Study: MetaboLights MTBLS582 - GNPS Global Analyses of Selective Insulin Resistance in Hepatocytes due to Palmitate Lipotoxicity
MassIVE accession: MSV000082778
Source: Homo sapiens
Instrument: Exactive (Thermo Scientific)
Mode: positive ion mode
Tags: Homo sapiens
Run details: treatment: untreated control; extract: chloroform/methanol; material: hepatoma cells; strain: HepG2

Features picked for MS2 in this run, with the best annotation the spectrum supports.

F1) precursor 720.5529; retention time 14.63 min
- dominant, 30-100%: 184.073 [C5H15NO4P+] / 198.089 [C6H17NO4P+]
- intermediate, 5-30%: 86.097 [C5H12N+] / 139.015 [C3H8O4P+]
- minor, 0-5%: 185.077
Assignment: Likely formula C39H78NO8P ([M+H]+, ion C39H79NO8P+). Class: Glycerophospholipids. (p = 1.00).
Chance of each structure for C39H79NO8P [M]+: CCCCCCCCCCCCCCCC(=O)OCC(COP(=O)(OC)OCC[N+](C)(C)C)OC(=O)CCCCCCCCCCCCC (in silico): 5%; CCCCCCCCCCCCCCCC(=O)OC(COC(=O)CCCCCCCCCCCCC)COP(=O)(OC)OCC[N+](C)(C)C (in silico): 5%; something else: 90%

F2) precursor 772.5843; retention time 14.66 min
- dominant, 30-100%: 198.089 [C6H17NO4P+]
- intermediate, 5-30%: 86.097 [C5H12N+] / 139.015 [C3H8O4P+] / 184.073 [C5H15NO4P+]
Assignment: Ion formula C43H83NO8P+; adduct and structure open. Class: Glycerophospholipids. (p = 0.99).
Chance of each structure for C43H83NO8P [M]+: CCCCCC=CCC=CCCCCCCCC(=O)OC(COC(=O)CCCCCCCCCCCCCCC)COP(=O)(OC)OCC[N+](C)(C)C (in silico): 16%; something else: 84%

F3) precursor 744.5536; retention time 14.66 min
- dominant, 30-100%: 184.073 [C5H15NO4P+] / 198.089 [C6H17NO4P+]
- intermediate, 5-30%: 86.097 [C5H12N+] / 125.000 [C2H6O4P+] / 139.016 [C3H8O4P+] / 603.534
- minor, 0-5%: 135.117
Assignment: Ion formula C41H79NO8P+; adduct and structure open. (p = 0.97)

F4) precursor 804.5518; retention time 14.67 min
- dominant, 30-100%: 184.073 [C5H15NO4P+]
- intermediate, 5-30%: 86.097 [C5H12N+] / 146.982 / 621.484
- minor, 0-5%: 125.000 [C2H6O4P+] / 745.470
Assignment: [M+H]+ of PC 38:7, C46H78NO8P. (p = 0.93)

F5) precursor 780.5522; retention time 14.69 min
- dominant, 30-100%: 184.073 [C5H15NO4P+]
- intermediate, 5-30%: 86.097 [C5H12N+] / 125.000 [C2H6O4P+] / 146.982 / 597.485
- minor, 0-5%: 575.502
Assignment: Likely formula C44H78NO8P ([M+H]+, ion C44H79NO8P+). Class: Glycerophospholipids. (p = 0.98)
